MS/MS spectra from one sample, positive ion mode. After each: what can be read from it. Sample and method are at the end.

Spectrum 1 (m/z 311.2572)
79.054 31 C6H7+
81.071 51 C6H9+
93.071 38 C7H9+
95.087 49 C7H11+
135.115 39
141.127 40 C9H17O+
153.129 36 C10H17O+
183.138 100 C11H19O2+
251.232 62
279.229 61 C18H31O2+ (loss of CH4O)
ID: Likely formula C19H34O3 ([M+H]+, ion C19H35O3+). Estimated probability 0.92. Retention time: 493 s.

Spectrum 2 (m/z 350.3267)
45.036 9
89.060 87
115.093 11
133.086 27
151.096 100 C6H15O4+
162.112 4 C7H16NO3+
304.230 59
ID: Likely formula C19H40O4 ([M+NH4]+, ion C19H44NO4+). Estimated probability 0.92. Retention time: 505 s.
Chance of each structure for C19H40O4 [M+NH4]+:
- 0.46 2-[2-(2-tridecoxyethoxy)ethoxy]ethanol, CCCCCCCCCCCCCOCCOCCOCCO
- 0.04 2-[2-[2-(11-methyldodecoxy)ethoxy]ethoxy]ethanol, CC(C)CCCCCCCCCCOCCOCCOCCO
- 0.04 1-[2-[2-(2-pentoxyethoxy)ethoxy]ethoxy]octane, CCCCCCCCOCCOCCOCCOCCCCC
- 0.46 not listed

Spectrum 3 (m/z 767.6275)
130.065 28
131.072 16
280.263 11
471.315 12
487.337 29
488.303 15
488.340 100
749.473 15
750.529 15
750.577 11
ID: No confident match or formula. Retention time: 507 s.

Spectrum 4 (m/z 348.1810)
77.043 12
91.055 17 C7H7+
105.070 55 C8H9+
107.050 84 C7H7O+
121.065 32 C8H9O+
133.064 100 C9H9O+
145.071 28
163.075 21
181.086 59 C10H13O3+
348.181 30 C19H26NO5+ precursor
ID: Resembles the [M+H]+ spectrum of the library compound (CC(NCCc1ccc(OCC(=O)O)cc1)C(O)c1ccc(O)cc1, m/z 346.1649); the precursor differs by +H2. Likely C19H25NO5, observed as [M+H]+. The link is tentative. Retention time: 518 s.

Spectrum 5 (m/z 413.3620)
69.071 11 C5H9+
81.070 8 C6H9+
83.086 11 C6H11+
95.085 8 C7H11+
97.101 8 C7H13+
121.101 6 C9H13+
303.303 8 C22H39+
321.316 7 C22H41O+ (loss of C3H8O3)
395.350 17 C25H47O3+ (loss of H2O)
413.361 100 C25H49O4+ precursor
ID: Ion formula C25H49O4+; adduct and structure open. Estimated probability 1.00. Retention time: 519 s.

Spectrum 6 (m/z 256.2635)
41.042 23
43.058 28
57.071 28 C4H9+
69.071 17 C5H9+
71.050 17 C4H7O+
74.061 37 C3H8NO+
88.076 85 C4H10NO+
102.091 63 C5H12NO+
116.107 29 C6H14NO+
256.261 100 C16H34NO+ precursor
ID: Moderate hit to Palmitamide, CCCCCCCCCCCCCCCC(N)=O; C16H33NO as [M+H]+. The formula is firmer than the structure. In shorthand, FA 16:0 amide. Chain, branch and double-bond positions are not determined. Retention time: 521 s.

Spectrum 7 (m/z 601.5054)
83.087 5
237.218 9
304.254 28
311.262 34
320.209 6
320.233 100 C18H35KNO+
329.267 49
439.350 6
583.485 9
601.507 5 C36H70KN2O2+ precursor
ID: Ion formula C36H70KN2O2+; adduct and structure open. This ion alone may not settle the call. Estimated probability 0.92. Retention time: 526 s.

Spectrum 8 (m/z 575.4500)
81.072 8
95.086 13 C7H11+
97.102 9 C7H13+
125.095 7 C8H13O+
294.270 9
359.368 22
377.378 37 C26H49O+
395.386 100 C26H51O2+
413.387 12
557.458 7
ID: Likely formula C32H62O8 ([M+H]+, ion C32H63O8+). Estimated probability 0.92. Retention time: 528 s.
Chance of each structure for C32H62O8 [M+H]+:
- 0.32 1-(O-Glucopyranosyl)-3-keto-25R-hexacosanol, CC(O)CCCCCCCCCCCCCCCCCCCCCC(=O)CCOC1OC(CO)C(O)C(O)C1O
- 0.68 not listed

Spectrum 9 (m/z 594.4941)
83.086 19 C6H11+
95.088 16
97.101 25 C7H13+
111.116 21 C8H15+
135.118 18 C10H15+
247.242 32 C18H31+
265.254 40 C18H33O+
282.280 100 C18H36NO+
379.394 42
415.415 39 C26H55O3+
ID: Ion formula C32H68NO8+; adduct and structure open. Estimated probability 0.98. Retention time: 532 s.

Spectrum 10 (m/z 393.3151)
69.071 17 C5H9+
195.118 27 C15H15+
209.131 25 C16H17+
223.144 16
227.142 29 C16H19O+
235.146 18 C18H19+
267.174 17 C19H23O+
305.225 21 C23H29+ (loss of C5H12O)
375.305 100 C28H39+ (loss of H2O)
393.321 20
ID: Best ion formula, uncertain: C28H41O+. Estimated probability 0.84. Retention time: 535 s.

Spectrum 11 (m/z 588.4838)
253.177 12 C15H25O3+
264.270 23 C18H34N+
265.256 21
282.278 35 C18H36NO+
291.268 13 C20H35O+
300.293 14
306.267 11
552.465 61 C33H62NO5+ (loss of 2 H2O)
570.467 100 C33H64NO6+ (loss of H2O)
588.478 73 C33H66NO7+ precursor
ID: Likely formula C33H65NO7 ([M+H]+, ion C33H66NO7+). Estimated probability 0.96. Retention time: 539 s.

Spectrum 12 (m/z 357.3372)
69.072 79
81.071 68 C6H9+
83.087 72
85.104 57
95.086 75 C7H11+
97.103 72
107.086 65 C8H11+
135.118 100 C10H15+
303.301 88 C22H39+ (loss of 3 H2O)
321.316 87 C22H41O+ (loss of 2 H2O)
ID: Likely formula C22H44O3 ([M+H]+, ion C22H45O3+). Class: Fatty Acyls. Estimated probability 0.94. Retention time: 542 s.
Chance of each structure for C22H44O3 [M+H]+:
- 0.31 22-hydroxydocosanoate, O=C(O)CCCCCCCCCCCCCCCCCCCCCO
- 0.03 9-hydroxydocosanoic acid, CCCCCCCCCCCCCC(O)CCCCCCCC(=O)O
- 0.66 not listed

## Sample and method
Source given for the study: unidentified soil organisms
Mass spectrometer: TripleTOF 5600
Run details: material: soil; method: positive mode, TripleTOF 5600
Data set: Nitrogen deposition soil samples
